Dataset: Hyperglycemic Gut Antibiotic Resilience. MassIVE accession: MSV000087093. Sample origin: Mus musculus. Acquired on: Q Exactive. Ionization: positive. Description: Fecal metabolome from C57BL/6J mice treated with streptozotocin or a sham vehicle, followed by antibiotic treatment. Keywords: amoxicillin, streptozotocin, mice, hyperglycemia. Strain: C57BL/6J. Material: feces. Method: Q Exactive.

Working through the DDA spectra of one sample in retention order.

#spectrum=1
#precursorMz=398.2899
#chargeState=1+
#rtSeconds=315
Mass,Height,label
60.081,22,C3H10N+
67.054,16,C5H7+
69.070,26,C5H9+
70.065,8,C4H8N+
81.070,30,C6H9+
84.081,14,C5H10N+
85.028,70,C4H5O2+
86.097,9,C5H12N+
93.070,16,C7H9+
95.085,23,C7H11+
107.086,21,C8H11+
109.101,23,C8H13+
121.101,24,C9H13+
398.290,100,C22H40NO5+ (precursor)
-> [M+H]+ of CAR 15:2;O, C22H39NO5 (rule-based lipid annotation). Only the carbons, unsaturation and extra oxygens of the chain are known.

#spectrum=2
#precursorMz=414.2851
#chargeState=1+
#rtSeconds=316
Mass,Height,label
60.081,22,C3H10N+
67.054,8,C5H7+
81.070,10,C6H9+
85.028,98,C4H5O2+
91.054,9,C7H7+
93.070,11,C7H9+
95.085,10,C7H11+
107.086,8,C8H11+
119.085,8,C9H11+
121.101,8,C9H13+
132.011,8,
133.102,8,C10H13+
235.169,11,C15H23O2+
414.284,100,C22H40NO6+ (precursor)
-> Lipid: CAR 15:2;O2 (C22H39NO6, [M+H]+). Only the carbons, unsaturation and extra oxygens of the chain are known.

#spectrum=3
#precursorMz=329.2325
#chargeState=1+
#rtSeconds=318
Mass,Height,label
55.054,12,C4H7+
67.054,31,C5H7+
69.070,19,C5H9+
79.054,23,C6H7+
81.070,46,C6H9+
93.070,24,C7H9+
95.086,31,C7H11+
107.086,14,C8H11+
109.101,18,C8H13+
121.101,14,C9H13+
133.101,13,C10H13+
275.200,48,C18H27O2+ (loss of 3 H2O)
293.211,100,C18H29O3+ (loss of 2 H2O)
311.221,17,C18H31O4+ (loss of H2O)
-> The ion is C18H33O5+. Confidence 1.00.

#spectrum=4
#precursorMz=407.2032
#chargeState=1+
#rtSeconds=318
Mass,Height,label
61.011,6,C2H5S+
81.070,8,C6H9+
84.081,100,C5H10N+
95.085,26,C7H11+
123.080,75,C8H11O+
129.102,17,C6H13N2O+
130.086,8,C6H12NO2+
171.084,23,C9H15OS+
189.123,11,C8H17N2O3+
219.087,43,C10H19OS2+
254.157,16,C14H24NOS+
302.160,11,C15H28NOS2+
359.199,21,C17H31N2O4S+ (loss of CH4S)
407.203,11,C18H35N2O4S2+ (precursor)
-> C18H35N2O4S2+; most likely C18H34N2O4S2 as [M+H]+. No structure assigned. Class: Carboxylic acids and derivatives. Confidence 0.93.
Possible structures for C18H34N2O4S2 [M+H]+ (probability): CSCCC(CCCCC(=O)NCCCCC(NC(C)=O)C(=O)O)SC (in silico), p=12% | none of these, p=88%

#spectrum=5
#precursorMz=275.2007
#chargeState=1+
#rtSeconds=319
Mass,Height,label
67.054,15,C5H7+
79.054,20,C6H7+
81.070,22,C6H9+
91.054,32,C7H7+
93.070,17,C7H9+
105.070,31,C8H9+
107.085,12,C8H11+
119.085,14,C9H11+
131.085,12,C10H11+
133.101,24,C10H13+
145.101,16,C11H13+
147.117,13,C11H15+
257.190,12,C18H25O+ (loss of H2O)
275.201,100,C18H27O2+ (precursor)
-> The ion is C18H27O2+. Class: Fatty Acyls. Possibly formed in the source. Confidence 1.00.

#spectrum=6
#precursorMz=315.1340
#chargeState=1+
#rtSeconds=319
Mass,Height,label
85.028,29,C4H5O2+
199.123,10,C13H15N2+
203.128,12,
212.093,15,
213.102,15,C13H13N2O+
226.073,10,C13H10N2O2+•
227.118,39,C14H15N2O+ (loss of C3H4O3)
240.089,16,C14H12N2O2+•
241.097,47,C14H13N2O2+ (loss of C3H6O2)
255.113,73,C15H15N2O2+ (loss of C2H4O2)
283.108,100,C16H15N2O3+ (loss of CH4O)
287.140,10,C16H19N2O3+ (loss of CO)
297.123,11,C17H17N2O3+ (loss of H2O)
315.133,20,C17H19N2O4+ (precursor)
-> The ion is C17H19N2O4+. Confidence 1.00.

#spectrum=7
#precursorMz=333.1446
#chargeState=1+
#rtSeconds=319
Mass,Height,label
67.054,15,C5H7+
81.070,10,C6H9+
95.085,11,C7H11+
138.055,18,C7H8NO2+
162.055,26,C9H8NO2+
166.050,17,C8H8NO3+
188.071,22,C11H10NO2+
200.107,11,C13H14NO+
214.086,24,C13H12NO2+
228.102,35,C14H14NO2+
255.113,28,C15H15N2O2+ (loss of C2H6O3)
256.097,100,C15H14NO3+ (loss of C2H7NO2)
284.091,50,C16H14NO4+ (loss of CH7NO)
316.118,74,C17H18NO5+ (loss of NH3)
-> The ion is C17H21N2O5+. Confidence 0.98.

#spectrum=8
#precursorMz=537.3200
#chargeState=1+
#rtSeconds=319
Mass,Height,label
60.081,16,C3H10N+
67.054,6,C5H7+
69.070,5,C5H9+
81.070,9,C6H9+
83.085,5,C6H11+
85.028,100,C4H5O2+
93.070,6,C7H9+
95.085,7,C7H11+
108.011,5,C2H6NO2S+
109.101,5,C8H13+
126.022,33,C2H8NO3S+
144.102,9,C7H14NO2+
412.306,13,C23H42NO5+
537.320,81,C25H49N2O8S+ (precursor)
-> C25H49N2O8S+; most likely C25H48N2O8S as [M+H]+. No structure assigned. Class: Fatty Acyls. Confidence 0.98.
Possible structures for C25H48N2O8S [M+H]+ (probability): C[N+](C)(C)CC(CC(=O)[O-])OC(=O)CCCCCCCCCCCCCCC(=O)NCCS(=O)(=O)O (in silico), p=21% | none of these, p=79%

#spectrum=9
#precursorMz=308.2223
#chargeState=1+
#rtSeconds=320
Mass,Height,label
69.070,13,C5H9+
79.054,22,C6H7+
81.070,19,C6H9+
86.096,100,C5H12N+
91.054,9,C7H7+
93.070,37,C7H9+
107.086,22,C8H11+
132.102,60,C6H14NO2+
133.101,13,C10H13+
135.117,32,C10H15+
149.133,22,C11H17+
177.127,19,C12H17O+
262.217,22,C17H28NO+ (loss of CH2O2)
308.223,54,C18H30NO3+ (precursor)
-> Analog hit: FA 10:2 amide of leucine | [M+H]+ | delta +26.0157 | +C2H2. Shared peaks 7, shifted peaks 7. So [M+H]+ of C18H29NO3. Most simply C2H2 more (two carbons and a double bond), position undetermined. Treat the relationship as a lead only.

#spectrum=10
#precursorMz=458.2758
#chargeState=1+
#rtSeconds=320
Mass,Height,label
67.054,28,C5H7+
79.054,18,C6H7+
81.070,24,C6H9+
85.028,69,C4H5O2+
86.096,100,C5H12N+
91.054,15,C7H7+
93.070,21,C7H9+
95.085,22,C7H11+
107.086,15,C8H11+
132.102,61,C6H14NO2+
133.101,16,C10H13+
135.117,16,C10H15+
308.222,39,C18H30NO3+
326.233,34,C18H32NO4+
-> The ion is C23H40NO8+. Class: Carboxylic acids and derivatives. Confidence 0.98.

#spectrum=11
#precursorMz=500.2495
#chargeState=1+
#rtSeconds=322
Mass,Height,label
85.028,5,C4H5O2+
95.013,6,C5H3O2+
95.086,4,C7H11+
123.080,5,C8H11O+
141.018,11,C6H5O4+
151.075,100,C9H11O2+
163.075,4,
175.075,12,C11H11O2+
177.091,4,
191.107,25,C12H15O2+
217.086,4,C13H13O3+
271.169,7,C18H23O2+
289.180,55,C18H25O3+
307.190,15,C18H27O4+
-> C24H38NO10+; most likely C24H34O10 as [M+NH4]+. No structure assigned. Confidence 0.98.

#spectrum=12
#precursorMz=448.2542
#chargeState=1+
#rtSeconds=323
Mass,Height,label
55.055,11,C4H7+
67.054,27,C5H7+
69.070,14,C5H9+
81.070,59,C6H9+
93.070,17,C7H9+
95.086,100,C7H11+
107.086,25,C8H11+
109.101,65,C8H13+
121.101,37,C9H13+
123.117,19,C9H15+
177.164,13,C13H21+
201.164,11,C15H21+
219.174,13,C15H23O+
237.185,93,C15H25O2+
-> C21H38NO9+; most likely C21H34O9 as [M+NH4]+. No structure assigned. Confidence 0.97.

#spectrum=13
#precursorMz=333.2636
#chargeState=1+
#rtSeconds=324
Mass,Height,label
55.054,23,C4H7+
67.054,69,C5H7+
69.070,28,C5H9+
79.054,18,C6H7+
81.070,85,C6H9+
91.054,17,C7H7+
93.070,33,C7H9+
95.085,79,C7H11+
107.085,24,C8H11+
109.101,43,C8H13+
121.101,26,C9H13+
123.117,21,C9H15+
261.221,20,C18H29O+ (loss of H8O4)
279.232,100,C18H31O2+ (loss of 3 H2O)
-> C18H37O5+; most likely C18H36O5 as [M+H]+. No structure assigned. Class: Fatty Acyls. Confidence 0.97.
Possible structures for C18H36O5 [M+H]+ (probability): CCCCCC(O)C(O)CC(O)CCCCCCCCC(=O)O (in silico), p=5% | 9,10,13-trihydroxystearic acid, CCCCCC(O)CCC(O)C(O)CCCCCCCC(=O)O, p=4% | 9,12,13-trihydroxyoctadecanoic acid, CCCCCC(O)C(O)CCC(O)CCCCCCCC(=O)O (in silico), p=3% | none of these, p=88%

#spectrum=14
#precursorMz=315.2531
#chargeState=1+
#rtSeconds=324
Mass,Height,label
55.055,37,C4H7+
67.054,76,C5H7+
69.070,53,C5H9+
81.070,100,C6H9+
93.070,46,C7H9+
95.085,80,C7H11+
109.101,46,C8H13+
121.101,62,C9H13+
203.128,68,C10H19O4+
227.118,50,
241.096,46,
255.112,94,
279.231,93,C18H31O2+ (loss of 2 H2O)
283.108,85,
-> The ion is C18H35O4+. Confidence 1.00.

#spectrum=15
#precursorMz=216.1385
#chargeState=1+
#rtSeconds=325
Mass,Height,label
62.060,2,
144.081,3,C10H10N+ (loss of C4H8O)
147.080,2,
150.867,2,
151.941,2,
159.104,5,
160.111,2,
171.081,4,C12H11O+ (loss of C2H7N)
172.076,13,C11H10NO+ (loss of C3H8)
173.083,58,C11H11NO+•
187.099,7,C12H13NO+•
188.107,54,C12H14NO+ (loss of C2H4)
201.115,40,C13H15NO+•
216.138,100,C14H18NO+ (precursor)
-> The ion is C14H18NO+. Confidence 1.00.

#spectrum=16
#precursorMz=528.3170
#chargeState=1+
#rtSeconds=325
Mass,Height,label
85.065,16,C5H9O+
95.085,15,C7H11+
109.101,12,C8H13+
111.080,36,C7H11O+
141.018,13,C6H5O4+
145.101,15,C11H13+
147.117,18,C11H15+
159.117,17,C12H15+
161.132,13,C12H17+
271.205,26,C19H27O+
281.226,43,C21H29+
299.237,100,C21H31O+
317.247,99,C21H33O2+
335.258,56,C21H35O3+
-> C27H46NO9+; most likely C27H42O9 as [M+NH4]+. No structure assigned. Class: Steroids and steroid derivatives. Confidence 0.98.
Possible structures for C27H42O9 [M+NH4]+ (probability): 17alpha-hydroxypregnanolone glucuronide, CC(=O)C1(O)CCC2C3CCC4CC(OC5OC(C(=O)O)C(O)C(O)C5O)CCC4(C)C3CCC21C, p=10% | none of these, p=90%

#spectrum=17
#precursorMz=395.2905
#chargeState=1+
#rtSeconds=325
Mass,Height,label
67.054,34,C5H7+
70.065,100,C4H8N+
79.054,13,C6H7+
81.070,33,C6H9+
87.092,35,C4H11N2+
88.076,13,C4H10NO+
91.054,14,C7H7+
93.070,11,C7H9+
105.070,12,C8H9+
129.070,11,C10H9+
147.081,11,C10H11O+
359.268,42,C22H35N2O2+ (loss of 2 H2O)
377.280,75,C22H37N2O3+ (loss of H2O)
395.292,62,C22H39N2O4+ (precursor)
-> The ion is C22H39N2O4+. Confidence 0.97.

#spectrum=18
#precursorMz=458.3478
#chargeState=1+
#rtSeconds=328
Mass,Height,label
55.055,5,C4H7+
60.081,17,C3H10N+
67.054,11,C5H7+
69.070,7,C5H9+
79.054,5,C6H7+
81.070,17,C6H9+
85.028,100,C4H5O2+
93.070,6,C7H9+
95.086,16,C7H11+
109.101,6,C8H13+
154.086,12,C8H12NO2+
265.155,11,
293.150,5,
458.348,84,C25H48NO6+ (precursor)
-> acylcarnitine; CAR 18:1;O2; C25H47NO6; [M+H]+.

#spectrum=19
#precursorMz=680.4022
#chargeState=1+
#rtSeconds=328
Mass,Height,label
81.070,13,C6H9+
95.086,17,C7H11+
107.086,17,C8H11+
109.101,25,C8H13+
119.086,20,C9H11+
121.101,14,C9H13+
145.101,15,C11H13+
149.096,16,
159.117,16,C12H15+
175.148,14,C13H19+
185.133,17,C14H17+
187.149,17,C14H19+
441.337,24,C29H45O3+
487.342,100,C30H47O5+
-> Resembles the [M+NH4]+ spectrum of 3-(Hexopyranosyloxy)-2,6,23-trihydroxyolean-12-en-28-oic acid (CC1(C)CCC2(C(=O)O)CCC3(C)C(=CCC4C5(C)CC(O)C(OC6OC(CO)C(O)C(O)C6O)C(C)(CO)C5C(O)CC43C)C2C1, m/z 684.4317); the precursor differs by -H4. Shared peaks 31, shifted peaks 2. Ion C36H58NO11+, neutral C36H54O11. Treat the relationship as a lead only.

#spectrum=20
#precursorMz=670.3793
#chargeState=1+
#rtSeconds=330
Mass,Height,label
54.927,4,
60.081,21,C3H10N+
81.070,4,
85.028,100,C4H5O2+
95.086,4,C7H11+
113.023,5,C5H5O3+
123.044,73,C7H7O2+
137.060,4,C8H9O2+
141.019,5,C6H5O4+
144.102,6,C7H14NO2+
165.090,4,
333.242,16,C21H33O3+
494.348,69,C28H48NO6+
670.376,36,C34H56NO12+ (precursor)
-> C34H56NO12+; most likely C34H55NO12 as [M+H]+. No structure assigned. Class: Fatty Acyls. Confidence 0.92.
Possible structures for C34H55NO12 [M+H]+ (probability): C[N+](C)(C)CC(CC(=O)[O-])OC(=O)CCCCCCCCCCCCCCc1cc(O)cc(OC2OC(C(=O)O)C(O)C(O)C2O)c1 (in silico), p=22% | none of these, p=78%

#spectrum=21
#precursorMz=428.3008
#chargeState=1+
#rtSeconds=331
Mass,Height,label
60.081,19,C3H10N+
67.054,7,C5H7+
79.054,6,C6H7+
81.070,8,C6H9+
85.028,100,C4H5O2+
91.054,6,C7H7+
93.070,9,C7H9+
95.085,8,C7H11+
107.086,7,C8H11+
121.101,12,C9H13+
137.096,6,C9H13O+
165.091,11,C10H13O2+
249.185,8,C16H25O2+
428.300,100,C23H42NO6+ (precursor)
-> [M+H]+ of CAR 16:2;O2, C23H41NO6 (rule-based lipid annotation).

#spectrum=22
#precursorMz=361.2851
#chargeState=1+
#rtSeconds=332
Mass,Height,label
55.054,12,C4H7+
67.054,39,C5H7+
72.081,63,C4H10N+
81.070,36,C6H9+
91.054,11,C7H7+
129.070,12,C10H9+
147.080,18,C10H11O+
163.076,10,C10H11O2+
175.075,10,C11H11O2+
245.190,11,C17H25O+
273.184,12,C18H25O2+ (loss of C4H12N2)
290.211,13,C18H28NO2+ (loss of C4H9N)
344.258,35,C22H34NO2+ (loss of NH3)
361.284,100,C22H37N2O2+ (precursor)
-> Ion formula probably C22H37N2O2+. Confidence 0.52.

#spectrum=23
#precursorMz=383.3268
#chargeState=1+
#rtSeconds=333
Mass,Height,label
55.054,7,C4H7+
67.054,14,C5H7+
69.070,6,C5H9+
70.065,12,C4H8N+
72.081,72,C4H10N+
79.054,8,C6H7+
81.070,12,C6H9+
85.028,5,C4H5O2+
91.054,6,C7H7+
93.070,9,C7H9+
95.086,10,C7H11+
121.101,5,C9H13+
348.290,29,C22H38NO2+ (loss of H2O + NH3)
365.316,100,C22H41N2O2+ (loss of H2O)
-> C22H43N2O3+; most likely C22H42N2O3 as [M+H]+. No structure assigned. Confidence 0.98.

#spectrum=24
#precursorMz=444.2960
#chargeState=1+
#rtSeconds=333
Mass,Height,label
67.054,10,C5H7+
69.070,4,
79.054,5,C6H7+
81.070,10,C6H9+
84.044,100,C4H6NO+
85.028,10,C4H5O2+
91.054,4,
93.070,5,C7H9+
95.086,9,C7H11+
102.055,26,C4H8NO2+
130.050,84,C5H8NO3+
148.060,60,C5H10NO4+
279.232,26,C18H31O2+
444.292,5,C23H42NO7+ (precursor)
-> The ion is C23H42NO7+. Class: Carboxylic acids and derivatives. Confidence 1.00.

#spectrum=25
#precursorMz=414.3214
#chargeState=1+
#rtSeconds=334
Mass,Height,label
55.055,5,C4H7+
57.034,4,
60.081,14,C3H10N+
67.054,4,C5H7+
69.070,7,C5H9+
81.070,7,C6H9+
83.085,4,
85.028,100,C4H5O2+
93.070,2,
95.086,5,C7H11+
107.086,2,
121.101,3,
300.125,4,
414.321,67,C23H44NO5+ (precursor)
-> Lipid: CAR 16:1;O (C23H43NO5, [M+H]+).

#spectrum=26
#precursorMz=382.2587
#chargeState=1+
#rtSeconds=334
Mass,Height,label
55.054,7,C4H7+
60.081,23,C3H10N+
67.054,17,C5H7+
79.054,10,C6H7+
81.070,15,C6H9+
85.028,87,C4H5O2+
91.054,16,C7H7+
93.070,12,C7H9+
95.085,17,C7H11+
105.070,10,C8H9+
119.086,12,C9H11+
161.132,10,C12H17+
232.118,53,C10H18NO5+
382.258,100,C21H36NO5+ (precursor)
-> acylcarnitine; CAR 14:3;O; C21H35NO5; [M+H]+. Only the carbons, unsaturation and extra oxygens of the chain are known.

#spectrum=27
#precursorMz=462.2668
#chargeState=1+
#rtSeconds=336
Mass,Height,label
81.070,19,C6H9+
95.086,18,C7H11+
105.070,24,C8H9+
107.085,21,C8H11+
119.086,20,C9H11+
126.022,100,C2H8NO3S+
157.101,22,C12H13+
159.116,21,C12H15+
199.148,22,C15H19+
209.133,26,C16H17+
227.143,19,C16H19O+
319.242,24,C24H31+
337.252,73,C24H33O+
462.267,100,C26H40NO4S+ (precursor)
-> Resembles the [M+H-2H2O]+ spectrum of (((7a,12b)-7,12-dihydroxy-24-oxocholan-24-yl)amino)ethanesulfonic acid (CC(CCC(=O)NCCS(=O)(=O)O)C1CCC2C3C(O)CC4CCCCC4(C)C3CC(O)C12C, m/z 464.2829); the precursor differs by -H2. 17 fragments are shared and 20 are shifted. That gives C26H40NO4S+. The link is tentative.

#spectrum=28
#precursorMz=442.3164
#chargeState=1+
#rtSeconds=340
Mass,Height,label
60.081,21,C3H10N+
67.054,9,C5H7+
79.054,8,C6H7+
81.070,10,C6H9+
85.028,100,C4H5O2+
93.070,9,C7H9+
95.085,7,C7H11+
121.101,11,C9H13+
135.117,7,C10H15+
148.112,11,C10H14N+
177.055,9,C10H9O3+
178.058,7,
263.201,7,C17H27O2+
442.316,98,C24H44NO6+ (precursor)
-> acylcarnitine; CAR 17:2;O2; C24H43NO6; [M+H]+.

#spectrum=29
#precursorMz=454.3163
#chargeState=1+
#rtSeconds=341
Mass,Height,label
60.081,19,C3H10N+
67.054,14,C5H7+
69.070,5,C5H9+
79.054,8,C6H7+
81.070,16,C6H9+
85.028,100,C4H5O2+
91.054,8,C7H7+
93.070,10,C7H9+
95.086,10,C7H11+
105.070,7,C8H9+
121.101,6,C9H13+
133.101,5,C10H13+
144.102,5,C7H14NO2+
454.316,98,C25H44NO6+ (precursor)
-> Lipid: CAR 18:3;O2 (C25H43NO6, [M+H]+).

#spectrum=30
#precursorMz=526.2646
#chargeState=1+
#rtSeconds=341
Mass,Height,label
95.013,8,C5H3O2+
123.080,8,C8H11O+
135.117,7,C10H15+
141.018,12,C6H5O4+
151.075,100,C9H11O2+
175.076,10,C11H11O2+
191.107,27,C12H15O2+
195.138,9,C12H19O2+
217.087,9,
297.222,6,C21H29O+
315.195,17,C20H27O3+
315.232,8,C21H31O2+
333.205,14,C20H29O4+
333.243,13,C21H33O3+
-> C26H40NO10+; most likely C26H36O10 as [M+NH4]+. No structure assigned. Class: Organooxygen compounds. Confidence 0.96.
